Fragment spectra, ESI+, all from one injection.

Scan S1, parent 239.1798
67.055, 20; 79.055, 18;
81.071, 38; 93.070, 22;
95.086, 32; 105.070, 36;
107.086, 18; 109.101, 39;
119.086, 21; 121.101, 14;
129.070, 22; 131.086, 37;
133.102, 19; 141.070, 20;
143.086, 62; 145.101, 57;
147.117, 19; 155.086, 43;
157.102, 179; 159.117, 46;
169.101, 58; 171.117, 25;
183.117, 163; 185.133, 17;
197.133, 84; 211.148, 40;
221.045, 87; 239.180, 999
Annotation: The ion is C18H23+. Estimated probability 0.96. RT = 186 s.
Assigned peaks: 239.180 C18H23+ (precursor); 211.148 C16H19+; 197.133 C15H17+; 185.133 C14H17+; 183.117 C14H15+; 171.117 C13H15+; 169.101 C13H13+; 159.117 C12H15+; 157.102 C12H13+; 155.086 C12H11+; 147.117 C11H15+; 145.101 C11H13+; 143.086 C11H11+; 141.070 C11H9+; 133.102 C10H13+; 131.086 C10H11+; 129.070 C10H9+; 121.101 C9H13+; 119.086 C9H11+; 109.101 C8H13+; 107.086 C8H11+; 105.070 C8H9+; 95.086 C7H11+; 93.070 C7H9+; 81.071 C6H9+; 79.055 C6H7+; 67.055 C5H7+

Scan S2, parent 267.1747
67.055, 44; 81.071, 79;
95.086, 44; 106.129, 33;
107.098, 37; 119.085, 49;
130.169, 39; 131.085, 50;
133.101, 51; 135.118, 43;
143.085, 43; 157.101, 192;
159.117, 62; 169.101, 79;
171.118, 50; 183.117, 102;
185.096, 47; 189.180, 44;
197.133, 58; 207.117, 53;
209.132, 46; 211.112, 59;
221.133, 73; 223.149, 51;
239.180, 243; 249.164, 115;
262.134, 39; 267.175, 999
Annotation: The ion is C19H23O+. Estimated probability 0.98. RT = 186 s.
Assigned peaks: 267.175 C19H23O+ (precursor); 239.180 C18H23+; 223.149 C17H19+; 221.133 C17H17+; 211.112 C15H15O+; 207.117 C16H15+; 197.133 C15H17+; 185.096 C13H13O+; 183.117 C14H15+; 171.118 C13H15+; 169.101 C13H13+; 159.117 C12H15+; 157.101 C12H13+; 143.085 C11H11+; 135.118 C10H15+; 133.101 C10H13+; 131.085 C10H11+; 119.085 C9H11+; 95.086 C7H11+; 81.071 C6H9+; 67.055 C5H7+
Possible structures (probability): CC12CCC(O)CC1=CCC1C2CCC2(C)C(=O)C3OC3C12 as [M+H-2H2O]+, p=10%; acalycixeniolide C, C=C=CCC=C1C(=O)OCC2C(=C)CCC=C(C)CCC12 as [M+H-H2O]+, p=4%; not listed, p=86%

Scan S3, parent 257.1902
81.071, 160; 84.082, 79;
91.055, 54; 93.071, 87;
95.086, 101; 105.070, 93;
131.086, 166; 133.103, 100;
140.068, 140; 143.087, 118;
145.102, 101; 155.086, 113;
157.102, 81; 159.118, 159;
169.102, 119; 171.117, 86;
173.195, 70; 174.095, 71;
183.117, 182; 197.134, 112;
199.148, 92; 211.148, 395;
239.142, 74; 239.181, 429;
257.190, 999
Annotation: Level 4: C18H25O+. RT = 186 s.
Assigned peaks: 257.190 C18H25O+ (precursor); 239.181 C18H23+; 211.148 C16H19+; 197.134 C15H17+; 183.117 C14H15+; 171.117 C13H15+; 169.102 C13H13+; 159.118 C12H15+; 157.102 C12H13+; 155.086 C12H11+; 145.102 C11H13+; 143.087 C11H11+; 133.103 C10H13+; 131.086 C10H11+; 105.070 C8H9+; 95.086 C7H11+; 93.071 C7H9+; 91.055 C7H7+; 81.071 C6H9+

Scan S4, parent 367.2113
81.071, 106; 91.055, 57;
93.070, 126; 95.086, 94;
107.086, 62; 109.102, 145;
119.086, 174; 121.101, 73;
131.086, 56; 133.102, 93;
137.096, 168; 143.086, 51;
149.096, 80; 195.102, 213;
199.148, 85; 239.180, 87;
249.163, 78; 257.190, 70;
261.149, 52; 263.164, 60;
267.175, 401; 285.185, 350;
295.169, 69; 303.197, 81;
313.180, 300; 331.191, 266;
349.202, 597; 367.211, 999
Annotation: The ion is C20H31O6+. Estimated probability 1.00. RT = 187 s.
Assigned peaks: 367.211 C20H31O6+ (precursor); 349.202 C20H29O5+; 331.191 C20H27O4+; 313.180 C20H25O3+; 303.197 C19H27O3+; 295.169 C20H23O2+; 285.185 C19H25O2+; 267.175 C19H23O+; 263.164 C16H23O3+; 261.149 C16H21O3+; 239.180 C18H23+; 199.148 C15H19+; 195.102 C11H15O3+; 149.096 C10H13O+; 143.086 C11H11+; 137.096 C9H13O+; 133.102 C10H13+; 131.086 C10H11+; 121.101 C9H13+; 119.086 C9H11+; 109.102 C8H13+; 107.086 C8H11+; 95.086 C7H11+; 93.070 C7H9+; 91.055 C7H7+; 81.071 C6H9+

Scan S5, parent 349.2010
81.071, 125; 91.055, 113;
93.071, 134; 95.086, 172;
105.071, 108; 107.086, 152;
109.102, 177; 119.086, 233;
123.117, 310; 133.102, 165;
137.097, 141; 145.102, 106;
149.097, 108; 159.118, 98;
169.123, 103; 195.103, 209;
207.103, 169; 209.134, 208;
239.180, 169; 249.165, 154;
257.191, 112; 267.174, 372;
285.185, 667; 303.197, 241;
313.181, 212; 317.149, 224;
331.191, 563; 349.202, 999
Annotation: The ion is C20H29O5+. Estimated probability 1.00. RT = 187 s.
Assigned peaks: 349.202 C20H29O5+ (precursor); 331.191 C20H27O4+; 313.181 C20H25O3+; 303.197 C19H27O3+; 285.185 C19H25O2+; 257.191 C18H25O+; 249.165 C19H21+; 239.180 C18H23+; 207.103 C12H15O3+; 195.103 C11H15O3+; 169.123 C10H17O2+; 159.118 C12H15+; 149.097 C10H13O+; 145.102 C11H13+; 137.097 C9H13O+; 133.102 C10H13+; 123.117 C9H15+; 119.086 C9H11+; 109.102 C8H13+; 107.086 C8H11+; 105.071 C8H9+; 95.086 C7H11+; 93.071 C7H9+; 91.055 C7H7+; 81.071 C6H9+
Possible structures for C20H28O5 [M+H]+ (probability): Gibberellin A14, C=C1CC23CC1CCC2C1(C)CCC(O)C(C)(C(=O)O)C1C3C(=O)O, p=6%; C=C1CC23CC1(O)CC(O)C2C1(C)CCCC2(C)C(=O)OC(C21)C3O, p=3%; CC1C(=O)C23CC1CCC2C12COC(O)C1C(C)(C)CCC2OC3=O, p=3%; not listed, p=88%

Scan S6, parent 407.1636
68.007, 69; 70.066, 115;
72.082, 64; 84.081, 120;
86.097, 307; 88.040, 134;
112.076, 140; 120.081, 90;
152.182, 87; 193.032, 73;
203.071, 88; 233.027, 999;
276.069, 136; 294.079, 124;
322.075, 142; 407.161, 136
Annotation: C20H27N2O5S+; most likely C20H26N2O5S as [M+H]+. No structure assigned. Likely class: Carboxylic acids and derivatives. Estimated probability 0.93. RT = 187 s.
Assigned peaks: 407.161 C20H27N2O5S+ (precursor); 322.075 C15H16NO5S+; 276.069 C14H14NO3S+; 233.027 C12H9O3S+; 203.071 C12H11O3+; 193.032 C10H9O2S+; 120.081 C8H10N+; 112.076 C6H10NO+; 88.040 C3H6NO2+; 86.097 C5H12N+; 84.081 C5H10N+; 72.082 C4H10N+; 70.066 C4H8N+

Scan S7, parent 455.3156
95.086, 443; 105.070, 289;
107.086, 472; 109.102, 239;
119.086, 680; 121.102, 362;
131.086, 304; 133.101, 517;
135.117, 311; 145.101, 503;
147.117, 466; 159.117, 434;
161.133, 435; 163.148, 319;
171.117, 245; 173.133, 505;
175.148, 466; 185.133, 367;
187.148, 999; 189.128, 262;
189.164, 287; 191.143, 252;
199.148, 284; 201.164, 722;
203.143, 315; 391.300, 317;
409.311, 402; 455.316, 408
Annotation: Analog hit: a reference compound | C=C(C)C1CCC2(C(=O)O)CCC3(C)C(CCC4C5(C)CCC(=O)C(C)(C)C5C(O)CC43C)C12 | [M+H]+ | delta -16.0313 | -CH4. Ion C29H43O4+, neutral C29H42O4. The scaffold is a hypothesis. RT = 192 s.
Assigned peaks: 455.316 C29H43O4+ (precursor); 391.300 C28H39O+; 203.143 C14H19O+; 201.164 C15H21+; 199.148 C15H19+; 189.164 C14H21+; 189.128 C13H17O+; 187.148 C14H19+; 185.133 C14H17+; 175.148 C13H19+; 173.133 C13H17+; 171.117 C13H15+; 163.148 C12H19+; 161.133 C12H17+; 159.117 C12H15+; 147.117 C11H15+; 145.101 C11H13+; 135.117 C10H15+; 133.101 C10H13+; 131.086 C10H11+; 121.102 C9H13+; 119.086 C9H11+; 109.102 C8H13+; 107.086 C8H11+; 105.070 C8H9+; 95.086 C7H11+

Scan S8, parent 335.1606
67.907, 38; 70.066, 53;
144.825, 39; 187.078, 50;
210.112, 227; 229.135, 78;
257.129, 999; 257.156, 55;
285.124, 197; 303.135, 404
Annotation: C17H23N2O5+; most likely C17H22N2O5 as [M+H]+. No structure assigned. Estimated probability 0.95. RT = 192 s.
Assigned peaks: 303.135 C16H19N2O4+; 285.124 C16H17N2O3+; 257.129 C15H17N2O2+; 70.066 C4H8N+

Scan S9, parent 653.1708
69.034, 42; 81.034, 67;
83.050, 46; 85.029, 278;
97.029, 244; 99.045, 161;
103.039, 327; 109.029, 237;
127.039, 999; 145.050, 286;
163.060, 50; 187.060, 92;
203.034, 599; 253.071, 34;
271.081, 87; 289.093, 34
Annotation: The ion is C29H33O17+. Estimated probability 0.99. RT = 192 s.
Assigned peaks: 271.081 C12H15O7+; 203.034 C11H7O4+; 187.060 C8H11O5+; 163.060 C6H11O5+; 145.050 C6H9O4+; 127.039 C6H7O3+; 109.029 C6H5O2+; 103.039 C4H7O3+; 99.045 C5H7O2+; 97.029 C5H5O2+; 85.029 C4H5O2+; 83.050 C5H7O+; 81.034 C5H5O+; 69.034 C4H5O+

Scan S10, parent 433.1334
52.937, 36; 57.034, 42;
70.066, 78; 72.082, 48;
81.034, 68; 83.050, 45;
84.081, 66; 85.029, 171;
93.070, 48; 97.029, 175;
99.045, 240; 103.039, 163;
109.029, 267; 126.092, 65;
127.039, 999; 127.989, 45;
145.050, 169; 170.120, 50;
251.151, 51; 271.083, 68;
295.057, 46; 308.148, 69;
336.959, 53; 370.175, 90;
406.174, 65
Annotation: Level 3: C18H24O12 | [M+H]+ | Licoagroside B or isomer | Cc1occc(=O)c1OC1OC(COC(=O)CC(C)(O)CC(=O)O)C(O)C(O)C1O. RT = 193 s.
Assigned peaks: 271.083 C12H15O7+; 145.050 C6H9O4+; 127.039 C6H7O3+; 109.029 C6H5O2+; 103.039 C4H7O3+; 99.045 C5H7O2+; 97.029 C5H5O2+; 85.029 C4H5O2+; 81.034 C5H5O+

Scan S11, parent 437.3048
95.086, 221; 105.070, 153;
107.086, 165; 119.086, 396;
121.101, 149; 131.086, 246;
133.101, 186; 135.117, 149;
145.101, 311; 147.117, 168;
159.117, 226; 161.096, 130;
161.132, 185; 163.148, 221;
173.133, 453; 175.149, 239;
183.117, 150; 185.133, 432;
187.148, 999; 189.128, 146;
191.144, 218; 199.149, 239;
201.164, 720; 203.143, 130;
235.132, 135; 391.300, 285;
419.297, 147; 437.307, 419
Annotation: The ion is C29H41O3+. Estimated probability 1.00. RT = 194 s.
Assigned peaks: 437.307 C29H41O3+ (precursor); 419.297 C29H39O2+; 391.300 C28H39O+; 203.143 C14H19O+; 201.164 C15H21+; 199.149 C15H19+; 191.144 C13H19O+; 189.128 C13H17O+; 187.148 C14H19+; 185.133 C14H17+; 183.117 C14H15+; 175.149 C13H19+; 173.133 C13H17+; 163.148 C12H19+; 161.132 C12H17+; 161.096 C11H13O+; 159.117 C12H15+; 147.117 C11H15+; 145.101 C11H13+; 135.117 C10H15+; 133.101 C10H13+; 131.086 C10H11+; 121.101 C9H13+; 119.086 C9H11+; 107.086 C8H11+; 105.070 C8H9+; 95.086 C7H11+

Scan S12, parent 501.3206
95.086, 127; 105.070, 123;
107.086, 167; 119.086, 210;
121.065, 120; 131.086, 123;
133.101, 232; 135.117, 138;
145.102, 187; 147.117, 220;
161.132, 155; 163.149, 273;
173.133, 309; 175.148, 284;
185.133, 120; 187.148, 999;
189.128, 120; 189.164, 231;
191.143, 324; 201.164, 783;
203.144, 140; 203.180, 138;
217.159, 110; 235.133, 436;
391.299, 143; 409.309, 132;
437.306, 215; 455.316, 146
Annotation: C30H45O6+; most likely C30H44O6 as [M+H]+. No structure assigned. Estimated probability 0.86. RT = 194 s.
Assigned peaks: 455.316 C29H43O4+; 437.306 C29H41O3+; 391.299 C28H39O+; 235.133 C14H19O3+; 217.159 C15H21O+; 203.180 C15H23+; 203.144 C14H19O+; 201.164 C15H21+; 191.143 C13H19O+; 189.164 C14H21+; 189.128 C13H17O+; 187.148 C14H19+; 185.133 C14H17+; 175.148 C13H19+; 173.133 C13H17+; 163.149 C12H19+; 161.132 C12H17+; 147.117 C11H15+; 145.102 C11H13+; 135.117 C10H15+; 133.101 C10H13+; 131.086 C10H11+; 121.065 C8H9O+; 119.086 C9H11+; 107.086 C8H11+; 105.070 C8H9+; 95.086 C7H11+

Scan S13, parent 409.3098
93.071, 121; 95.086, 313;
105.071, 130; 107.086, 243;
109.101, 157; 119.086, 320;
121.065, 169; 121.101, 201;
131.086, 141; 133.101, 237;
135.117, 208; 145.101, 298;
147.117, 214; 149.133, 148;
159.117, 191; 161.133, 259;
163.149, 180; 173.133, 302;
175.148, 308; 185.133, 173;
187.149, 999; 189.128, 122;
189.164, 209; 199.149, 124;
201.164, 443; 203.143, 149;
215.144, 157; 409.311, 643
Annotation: The ion is C28H41O2+. Estimated probability 0.98. Possibly an in-source product of S7. RT = 194 s.
Assigned peaks: 409.311 C28H41O2+ (precursor); 215.144 C15H19O+; 203.143 C14H19O+; 201.164 C15H21+; 199.149 C15H19+; 189.164 C14H21+; 189.128 C13H17O+; 187.149 C14H19+; 185.133 C14H17+; 175.148 C13H19+; 173.133 C13H17+; 163.149 C12H19+; 161.133 C12H17+; 159.117 C12H15+; 149.133 C11H17+; 147.117 C11H15+; 145.101 C11H13+; 135.117 C10H15+; 133.101 C10H13+; 131.086 C10H11+; 121.101 C9H13+; 121.065 C8H9O+; 119.086 C9H11+; 109.101 C8H13+; 107.086 C8H11+; 105.071 C8H9+; 95.086 C7H11+; 93.071 C7H9+

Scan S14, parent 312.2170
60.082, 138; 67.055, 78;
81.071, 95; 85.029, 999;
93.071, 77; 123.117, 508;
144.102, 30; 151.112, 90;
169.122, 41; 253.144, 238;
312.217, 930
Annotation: [M+H]+ of CAR 10:2, C17H29NO4 (rule-based lipid annotation). RT = 195 s.
Assigned peaks: 312.217 C17H30NO4+ (precursor); 253.144 C14H21O4+; 169.122 C10H17O2+; 151.112 C10H15O+; 123.117 C9H15+; 93.071 C7H9+; 85.029 C4H5O2+; 81.071 C6H9+; 67.055 C5H7+; 60.082 C3H10N+

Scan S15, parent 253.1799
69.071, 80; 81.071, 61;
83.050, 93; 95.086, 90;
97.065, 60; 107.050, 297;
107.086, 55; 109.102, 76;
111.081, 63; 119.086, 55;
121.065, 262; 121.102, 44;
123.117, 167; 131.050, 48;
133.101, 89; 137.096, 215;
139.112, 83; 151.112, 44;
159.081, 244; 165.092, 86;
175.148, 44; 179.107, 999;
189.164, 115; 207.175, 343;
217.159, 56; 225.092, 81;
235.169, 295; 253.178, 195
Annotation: C15H25O3+; most likely C15H24O3 as [M+H]+. No structure assigned. Estimated probability 0.92. RT = 196 s.
Assigned peaks: 235.169 C15H23O2+; 217.159 C15H21O+; 207.175 C14H23O+; 189.164 C14H21+; 179.107 C11H15O2+; 175.148 C13H19+; 165.092 C10H13O2+; 151.112 C10H15O+; 139.112 C9H15O+; 137.096 C9H13O+; 133.101 C10H13+; 131.050 C9H7O+; 123.117 C9H15+; 121.102 C9H13+; 121.065 C8H9O+; 119.086 C9H11+; 111.081 C7H11O+; 109.102 C8H13+; 107.086 C8H11+; 107.050 C7H7O+; 97.065 C6H9O+; 95.086 C7H11+; 83.050 C5H7O+; 81.071 C6H9+; 69.071 C5H9+

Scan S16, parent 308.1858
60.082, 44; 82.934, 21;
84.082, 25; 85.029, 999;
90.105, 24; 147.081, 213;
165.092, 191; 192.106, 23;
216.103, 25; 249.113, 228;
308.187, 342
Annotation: The ion is C17H26NO4+. Estimated probability 1.00. RT = 196 s.
Assigned peaks: 308.187 C17H26NO4+ (precursor); 249.113 C14H17O4+; 165.092 C10H13O2+; 147.081 C10H11O+; 85.029 C4H5O2+; 60.082 C3H10N+

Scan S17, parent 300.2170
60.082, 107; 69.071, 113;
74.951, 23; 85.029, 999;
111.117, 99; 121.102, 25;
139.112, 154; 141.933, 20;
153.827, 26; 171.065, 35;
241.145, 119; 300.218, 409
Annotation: Lipid: CAR 9:1 (C16H29NO4, [M+H]+). RT = 199 s.
Assigned peaks: 300.218 C16H30NO4+ (precursor); 241.145 C13H21O4+; 139.112 C9H15O+; 111.117 C8H15+; 85.029 C4H5O2+; 69.071 C5H9+; 60.082 C3H10N+

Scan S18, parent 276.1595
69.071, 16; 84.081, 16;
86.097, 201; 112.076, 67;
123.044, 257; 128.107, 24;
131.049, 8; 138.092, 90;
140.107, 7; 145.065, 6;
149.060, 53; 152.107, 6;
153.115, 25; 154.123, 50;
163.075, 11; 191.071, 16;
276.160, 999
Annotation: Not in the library, but it fragments like Piperanine (O=C(C=CCCc1ccc2c(c1)OCO2)N1CCCCC1) offset by -12.0000 = -C. Ion C16H22NO3+, neutral C16H21NO3. Treat the relationship as a lead only. RT = 210 s.
Assigned peaks: 276.160 C16H22NO3+ (precursor); 191.071 C11H11O3+; 163.075 C10H11O2+; 154.123 C9H16NO+; 152.107 C9H14NO+; 149.060 C9H9O2+; 145.065 C10H9O+; 140.107 C8H14NO+; 138.092 C8H12NO+; 131.049 C9H7O+; 128.107 C7H14NO+; 123.044 C7H7O2+; 112.076 C6H10NO+; 86.097 C5H12N+; 84.081 C5H10N+; 69.071 C5H9+

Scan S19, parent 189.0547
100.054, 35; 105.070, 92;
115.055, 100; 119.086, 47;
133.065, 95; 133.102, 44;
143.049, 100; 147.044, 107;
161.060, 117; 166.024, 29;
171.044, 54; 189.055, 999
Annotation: The ion is C11H9O3+. Estimated probability 1.00. RT = 216 s.
Assigned peaks: 189.055 C11H9O3+ (precursor); 171.044 C11H7O2+; 161.060 C10H9O2+; 147.044 C9H7O2+; 143.049 C10H7O+; 133.065 C9H9O+; 115.055 C9H7+; 105.070 C8H9+

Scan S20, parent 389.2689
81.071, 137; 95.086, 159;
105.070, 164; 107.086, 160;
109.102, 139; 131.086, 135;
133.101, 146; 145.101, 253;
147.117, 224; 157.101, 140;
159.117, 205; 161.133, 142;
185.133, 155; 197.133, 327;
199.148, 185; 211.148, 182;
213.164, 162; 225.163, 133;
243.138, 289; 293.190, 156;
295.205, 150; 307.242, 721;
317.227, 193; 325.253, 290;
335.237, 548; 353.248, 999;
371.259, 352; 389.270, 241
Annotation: Neutral formula C24H38O5 ([M+H-H2O]+); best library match 3-alpha-7-beta-12-keto, SMILES CC(CCC(=O)O)C1CCC2C3C(O)CC4CC(O)CCC4(C)C3CC(=O)C12C. RT = 217 s.
Assigned peaks: 389.270 C24H37O4+ (precursor); 371.259 C24H35O3+; 353.248 C24H33O2+; 335.237 C24H31O+; 325.253 C23H33O+; 317.227 C24H29+; 307.242 C23H31+; 243.138 C16H19O2+; 213.164 C16H21+; 211.148 C16H19+; 199.148 C15H19+; 197.133 C15H17+; 185.133 C14H17+; 161.133 C12H17+; 159.117 C12H15+; 157.101 C12H13+; 147.117 C11H15+; 145.101 C11H13+; 133.101 C10H13+; 131.086 C10H11+; 107.086 C8H11+; 105.070 C8H9+

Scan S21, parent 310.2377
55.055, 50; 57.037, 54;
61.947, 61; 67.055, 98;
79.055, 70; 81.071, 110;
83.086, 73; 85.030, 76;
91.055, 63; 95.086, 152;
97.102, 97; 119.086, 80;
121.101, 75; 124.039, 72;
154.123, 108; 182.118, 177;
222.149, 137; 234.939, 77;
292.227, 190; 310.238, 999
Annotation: The ion is C18H32NO3+. Estimated probability 0.96. RT = 219 s.
Assigned peaks: 310.238 C18H32NO3+ (precursor); 292.227 C18H30NO2+; 222.149 C13H20NO2+; 182.118 C10H16NO2+; 154.123 C9H16NO+; 124.039 C6H6NO2+; 121.101 C9H13+; 119.086 C9H11+; 97.102 C7H13+; 95.086 C7H11+; 91.055 C7H7+; 85.030 C4H5O2+; 83.086 C6H11+; 81.071 C6H9+; 79.055 C6H7+; 67.055 C5H7+; 55.055 C4H7+

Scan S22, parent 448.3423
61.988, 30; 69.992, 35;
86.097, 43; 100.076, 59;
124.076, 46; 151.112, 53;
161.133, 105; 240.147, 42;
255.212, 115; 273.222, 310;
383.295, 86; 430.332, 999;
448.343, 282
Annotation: The ion is C27H46NO4+. Likely class: Steroids and steroid derivatives. Estimated probability 1.00. RT = 220 s.
Assigned peaks: 448.343 C27H46NO4+ (precursor); 430.332 C27H44NO3+; 383.295 C26H39O2+; 273.222 C19H29O+; 255.212 C19H27+; 161.133 C12H17+; 151.112 C10H15O+; 124.076 C7H10NO+; 100.076 C5H10NO+; 86.097 C5H12N+

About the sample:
Species: Homo sapiens
Mass spectrometer: Q Exactive
Clinical group: rheumatoid arthritis
Treatment: anti-inflammatory diet
Material: feces
Time: visit T1
Extract: methanol-water (1:1)
Method: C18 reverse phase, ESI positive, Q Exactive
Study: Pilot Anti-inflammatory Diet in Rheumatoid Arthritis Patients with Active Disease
Tags: rheumatoid arthritis, diet
